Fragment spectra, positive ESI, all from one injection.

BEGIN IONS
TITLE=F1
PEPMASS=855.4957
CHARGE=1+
744.2643 37
645.0606 38
456.2552 35
439.2420 999
368.2041 280
272.2308 65
271.2270 132 C16H31O3+
254.1371 68 C11H21NNaO4+
200.1156 39
END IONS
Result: Ion formula C40H72N4NaO14+; adduct and structure open. This ion alone may not settle the call. Estimated probability 0.91. Retention 4.4 min.

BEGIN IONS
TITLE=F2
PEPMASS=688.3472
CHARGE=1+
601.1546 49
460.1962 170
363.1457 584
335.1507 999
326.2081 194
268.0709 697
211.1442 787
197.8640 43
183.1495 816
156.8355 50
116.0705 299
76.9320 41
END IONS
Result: No confident match or formula. Retention 4.5 min.

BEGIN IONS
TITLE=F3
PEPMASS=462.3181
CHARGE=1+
328.2121 132 C17H30NO5+ (C5H14N2O2 lost)
214.1440 379 C11H20NO3+
186.1492 999 C10H20NO2+
86.0966 225 C5H12N+
END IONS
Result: Likely formula C22H40N2O7 ([M+NH4]+, ion C22H44N3O7+). Likely class: Peptidomimetics. Estimated probability 0.97. Retention 4.4 min.

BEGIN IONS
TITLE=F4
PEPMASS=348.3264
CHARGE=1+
348.3265 999 C23H42NO+ precursor
256.2637 232 C16H34NO+ (C7H8 lost)
238.2528 18 C16H32N+ (C7H10O lost)
136.1120 17 C9H14N+
91.0543 389 C7H7+
END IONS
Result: Ion formula C23H42NO+; adduct and structure open. Likely class: Benzene and substituted derivatives. Estimated probability 1.00. Retention 4.5 min.

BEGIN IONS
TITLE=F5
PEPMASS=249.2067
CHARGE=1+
226.9319 57
173.1538 614 C10H21O2+ (C3H8O2 lost)
117.0910 562 C6H13O2+ (C7H16O2 lost)
115.1118 999 C7H15O+ (C6H14O3 lost)
97.1015 81 C7H13+ (C6H16O4 lost)
96.9839 52
END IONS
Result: Likely formula C13H28O4 ([M+H]+, ion C13H29O4+). Likely class: Organooxygen compounds. Estimated probability 0.99. Retention 3.9 min.
Structure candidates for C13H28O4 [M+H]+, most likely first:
0.30 Tri(propylene glycol) butyl ether, CCCCOCC(C)OCC(C)OCC(C)O
0.08 2-[2-(2-butoxypropoxy)propoxy]propan-1-ol, CCCCOC(C)COC(C)COC(C)CO
0.04 1-[1-(2-butoxypropoxy)propan-2-yloxy]propan-2-ol, CCCCOC(C)COCC(C)OCC(C)O
0.58 not listed

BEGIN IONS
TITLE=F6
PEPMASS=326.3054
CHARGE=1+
308.2946 999 C20H38NO+ (H2O lost)
266.2842 619 C18H36N+ (C2H4O2 lost)
252.2330 49 C16H30NO+ (C4H10O lost)
238.2178 99 C15H28NO+ (C5H12O lost)
226.2168 50 C14H28NO+ (C6H12O lost)
212.2010 45 C13H26NO+ (C7H14O lost)
210.2212 48 C14H28N+ (C6H12O2 lost)
198.1852 48 C12H24NO+ (C8H16O lost)
170.1904 49 C11H24N+ (C9H16O2 lost)
170.1542 50 C10H20NO+ (C10H20O lost)
137.1325 62 C10H17+ (C10H23NO2 lost)
123.1168 88 C9H15+
111.1169 59 C8H15+
109.1013 182 C8H13+
97.1013 165 C7H13+
95.0856 234 C7H11+
83.0857 184 C6H11+
81.0701 190 C6H9+
END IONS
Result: Ion formula C20H40NO2+; adduct and structure open. Estimated probability 1.00. Retention 4.5 min.

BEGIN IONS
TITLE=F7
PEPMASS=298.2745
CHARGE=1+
280.2634 999 C18H34NO+ (H2O lost)
238.2532 814 C16H32N+ (C2H4O2 lost)
225.8029 38
224.2009 81 C14H26NO+ (C4H10O lost)
170.1538 52 C10H20NO+ (C8H16O lost)
137.1320 53 C10H17+ (C8H19NO2 lost)
128.1437 47 C8H18N+ (C10H18O2 lost)
123.1169 149 C9H15+ (C9H21NO2 lost)
111.1166 65 C8H15+ (C10H21NO2 lost)
109.1016 318 C8H13+ (C10H23NO2 lost)
97.1013 85 C7H13+
95.0857 412 C7H11+
83.0857 250 C6H11+
81.0702 209
END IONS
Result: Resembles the [M+H]+ spectrum of N-(10-hydroxy-10-methylundecyl)acetamide (CC(=O)NCCCCCCCCCC(C)(C)O, m/z 244.2271); the precursor differs by +C4H6. Formula C18H35NO2, [M+H]+. The formula is firmer than the structure. Retention 3.9 min.

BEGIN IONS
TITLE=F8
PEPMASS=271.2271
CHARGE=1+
271.2269 999 C16H31O3+ precursor
215.2011 106 C13H27O2+ (C3H4O lost)
179.1794 17 C13H23+ (C3H8O3 lost)
177.1642 9 C13H21+ (C3H10O3 lost)
137.1329 17 C10H17+ (C6H14O3 lost)
123.1169 171 C9H15+ (C7H16O3 lost)
111.1171 24 C8H15+ (C8H16O3 lost)
109.1013 196 C8H13+ (C8H18O3 lost)
103.0754 21 C5H11O2+ (C11H20O lost)
97.1013 204 C7H13+ (C9H18O3 lost)
95.0857 193 C7H11+ (C9H20O3 lost)
89.0598 29
85.1014 141 C6H13+ (C10H18O3 lost)
85.0650 11 C5H9O+ (C11H22O2 lost)
83.0858 192 C6H11+ (C10H20O3 lost)
81.0701 173 C6H9+ (C10H22O3 lost)
END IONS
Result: Ion formula C16H31O3+; adduct and structure open. Estimated probability 0.99. Retention 4.4 min.

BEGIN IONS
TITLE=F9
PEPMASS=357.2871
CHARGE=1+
357.2869 999 C18H37N4O3+ precursor
340.2605 127 C18H34N3O3+ (NH3 lost)
339.2769 23 C18H35N4O2+ (H2O lost)
298.2378 127 C17H32NO3+ (CH5N3 lost)
297.2544 43 C17H33N2O2+ (CH4N2O lost)
279.2511 22
254.2477 16 C16H32NO+ (C2H5N3O2 lost)
200.2012 17 C12H26NO+ (C6H11N3O2 lost)
175.1193 187 C6H15N4O2+ (C12H22O lost)
158.0927 335 C6H12N3O2+ (C12H25NO lost)
130.0976 22 C5H12N3O+
116.0708 121 C5H10NO2+
115.0868 91 C5H11N2O+
114.1030 28 C5H12N3+
113.0710 20 C5H9N2O+
112.0871 85 C5H10N3+
109.1013 16 C8H13+
95.0856 19 C7H11+
END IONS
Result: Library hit: Arg-C12:0; C18H36N4O3; [M+H]+; CCCCCCCCCCCC(=O)NC(CCCN=C(N)N)C(=O)O. Chain isomers are possible. Retention 4.2 min.

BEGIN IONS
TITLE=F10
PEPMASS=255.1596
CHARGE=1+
255.1594 95 C14H23O4+ precursor
195.1382 999 C12H19O2+ (C2H4O2 lost)
193.1588 32
191.1432 35
167.1433 81 C11H19O+ (C3H4O3 lost)
151.1483 108 C11H19+ (C3H4O4 lost)
149.1327 111 C11H17+ (C3H6O4 lost)
139.0755 116 C8H11O2+ (C6H12O2 lost)
137.0962 67 C9H13O+ (C5H10O3 lost)
135.0806 38
125.0962 46 C8H13O+ (C6H10O3 lost)
109.1013 163 C8H13+ (C6H10O4 lost)
95.0857 46 C7H11+ (C7H12O4 lost)
END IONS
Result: Ion formula C14H23O4+; adduct and structure open. Estimated probability 0.99. Retention 4.2 min.

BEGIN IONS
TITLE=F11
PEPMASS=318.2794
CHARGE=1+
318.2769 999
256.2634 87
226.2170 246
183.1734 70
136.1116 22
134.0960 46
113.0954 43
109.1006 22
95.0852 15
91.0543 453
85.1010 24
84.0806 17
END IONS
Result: No annotation. Retention 4.4 min.

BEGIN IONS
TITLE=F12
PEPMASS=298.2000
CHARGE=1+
298.2013 169 C16H28NO4+ precursor
280.1918 100 C16H26NO3+ (H2O lost)
256.1908 100 C14H26NO3+ (C2H2O lost)
252.1963 206 C15H26NO2+ (CH2O2 lost)
191.1435 232 C13H19O+ (C3H9NO3 lost)
173.1331 223 C13H17+ (C3H11NO4 lost)
167.1434 220 C11H19O+ (C5H9NO3 lost)
163.1486 214 C12H19+ (C4H9NO4 lost)
149.1327 867 C11H17+ (C5H11NO4 lost)
131.0857 102 C10H11+ (C6H17NO4 lost)
123.1169 175 C9H15+ (C7H13NO4 lost)
121.1009 149 C9H13+ (C7H15NO4 lost)
109.1013 478 C8H13+ (C8H15NO4 lost)
107.0855 290 C8H11+ (C8H17NO4 lost)
95.0857 232 C7H11+
93.0700 232 C7H9+
90.0552 999 C3H8NO2+
81.0703 285 C6H9+
END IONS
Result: Ion formula C16H28NO4+; adduct and structure open. Likely class: Carboxylic acids and derivatives. Estimated probability 0.99. Retention 4.2 min.

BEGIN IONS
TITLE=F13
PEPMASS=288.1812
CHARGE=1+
270.1705 45 C14H24NO4+ (H2O lost)
253.1800 45
214.1076 64 C10H16NO4+ (C4H10O lost)
188.1645 64 C10H22NO2+ (C4H4O3 lost)
186.1128 895 C9H16NO3+ (C5H10O2 lost)
168.1021 292 C9H14NO2+ (C5H12O3 lost)
118.0499 40
115.0758 75 C6H11O2+ (C8H15NO3 lost)
101.0236 142 C4H5O3+ (C10H21NO2 lost)
100.0394 159 C4H6NO2+ (C10H20O3 lost)
86.0967 999 C5H12N+
END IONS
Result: Likely formula C14H25NO5 ([M+H]+, ion C14H26NO5+). Estimated probability 0.99. Retention 3.9 min.

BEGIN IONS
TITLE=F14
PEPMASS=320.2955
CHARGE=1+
320.2951 999 C21H38NO+ precursor
228.2323 99 C14H30NO+ (C7H8 lost)
212.2378 78 C14H30N+ (C7H8O lost)
183.1746 124 C12H23O+ (C9H15N lost)
136.1122 68 C9H14N+ (C12H24O lost)
127.1118 18 C8H15O+ (C13H23N lost)
97.1013 33 C7H13+
91.0544 352 C7H7+
83.0859 21 C6H11+
END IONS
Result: Likely formula C21H38NO ([M]+, ion C21H38NO+). Estimated probability 0.71. Retention 4.3 min.

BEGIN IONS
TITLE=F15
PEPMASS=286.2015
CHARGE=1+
286.2011 380 C15H28NO4+ precursor
268.1908 220 C15H26NO3+ (H2O lost)
240.1956 40 C14H26NO2+ (CH2O2 lost)
222.1855 80 C14H24NO+ (CH2O2 + H2O lost)
193.1590 98 C13H21O+ (C2H7NO3 lost)
175.1483 176 C13H19+ (C2H9NO4 lost)
169.1588 321 C11H21O+ (C4H7NO3 lost)
151.1482 185 C11H19+ (C4H9NO4 lost)
147.1169 41 C11H15+ (C4H13NO4 lost)
137.0961 42 C9H13O+ (C6H15NO3 lost)
133.1013 59 C10H13+ (C5H15NO4 lost)
119.0857 92 C9H11+ (C6H17NO4 lost)
109.1012 259 C8H13+ (C7H15NO4 lost)
95.0856 999 C7H11+ (C8H17NO4 lost)
93.0701 60 C7H9+ (C8H19NO4 lost)
83.0856 55 C6H11+
81.0701 185 C6H9+
76.0396 508 C2H6NO2+
END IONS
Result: Ion formula C15H28NO4+; adduct and structure open. Likely class: Carboxylic acids and derivatives. Estimated probability 1.00. Retention 4.4 min.

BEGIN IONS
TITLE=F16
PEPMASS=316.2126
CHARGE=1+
316.2122 66 C16H30NO5+ precursor
298.2008 434 C16H28NO4+ (H2O lost)
273.9813 60
173.1374 56
169.1590 223 C11H21O+ (C5H9NO4 lost)
151.1491 66 C11H19+ (C5H11NO5 lost)
107.9259 50
106.0500 521 C3H8NO3+
95.0856 999 C7H11+
91.0543 57 C7H7+
88.0396 334 C3H6NO2+
84.0814 66 C5H10N+
81.0702 201 C6H9+
END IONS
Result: Likely formula C16H29NO5 ([M+H]+, ion C16H30NO5+). Likely class: Carboxylic acids and derivatives. Estimated probability 0.95. Retention 4.2 min.
Structure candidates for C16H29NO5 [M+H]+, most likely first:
0.13 CCCCCCCCCCC(=O)CC(=O)NC(CO)C(=O)O (in silico)
0.87 not listed

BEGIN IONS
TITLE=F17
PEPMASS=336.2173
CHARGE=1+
182.0814 754 C9H12NO3+ (C10H18O lost)
165.0548 604 C9H9O3+ (C10H21NO lost)
147.0441 67 C9H7O2+ (C10H23NO2 lost)
136.0758 999 C8H10NO+ tyrosine immonium
123.0441 86 C7H7O2+
119.0493 67 C8H7O+
95.0856 35 C7H11+
91.0542 36 C7H7+ benzyl/tropylium
85.1014 32 C6H13+
END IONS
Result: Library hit: C10:0 N-Acyl Tyrosine; C19H29NO4; [M+H]+; CCCCCCCCCC(=O)NC(Cc1ccc(O)cc1)C(=O)O. Compound class: Organic acids and derivatives / Carboxylic acids and derivatives. Retention 4.6 min.

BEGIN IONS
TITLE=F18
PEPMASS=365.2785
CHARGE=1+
365.2785 999 C19H38N2NaO3+ precursor
307.2720 620 C17H36N2NaO+ (C2H2O2 lost)
262.2410 22
262.2146 424 C15H29NNaO+ (C4H9NO2 lost)
240.2326 383 C15H30NO+ (C4H8NNaO2 lost)
126.0527 484 C4H9NNaO2+
END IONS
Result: [M+Na]+ of C19H38N2O3: Lauramidopropyl betaine, CCCCCCCCCCCC(=O)NCCC[N+](C)(C)CC(=O)[O-], or an isomer much like it. Likely class: Carboxylic acids and derivatives. Estimated probability 0.94. Retention 4.2 min.
Structure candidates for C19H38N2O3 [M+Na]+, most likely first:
0.94 Lauramidopropyl betaine, CCCCCCCCCCCC(=O)NCCC[N+](C)(C)CC(=O)[O-]
0.06 not listed

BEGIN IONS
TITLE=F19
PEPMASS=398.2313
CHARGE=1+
381.3847 95
337.1763 55
310.3107 202
257.2115 999 C15H29O3+ (C2H8NO4P lost)
226.2173 53 C14H28NO+ (C3H9O6P lost)
155.0105 49 C3H8O5P+
109.1013 76 C8H13+
95.0857 58 C7H11+
83.0859 40 C6H11+
END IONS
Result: Fragments are those of a lysophosphatidylethanolamine. Mass fits LPE 12:0, C17H36NO7P, as [M+H]+. Branching and the place of the chain on the backbone are not determined. Retention 4.2 min.

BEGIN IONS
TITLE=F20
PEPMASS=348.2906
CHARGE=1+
348.2903 999 C22H38NO2+ precursor
256.2271 253 C15H30NO2+ (C7H8 lost)
91.0543 368 C7H7+
END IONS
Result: Ion formula C22H38NO2+; adduct and structure open. Estimated probability 1.00. Retention 4.2 min.

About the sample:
Sample origin: Bacillus cereus
Instrument: Q Exactive
Preparation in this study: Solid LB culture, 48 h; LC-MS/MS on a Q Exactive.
Sample metadata: genotype: tasA mutant; time: 48 h; medium: LB agar; strain: AH187
Project: Baccereus
Repository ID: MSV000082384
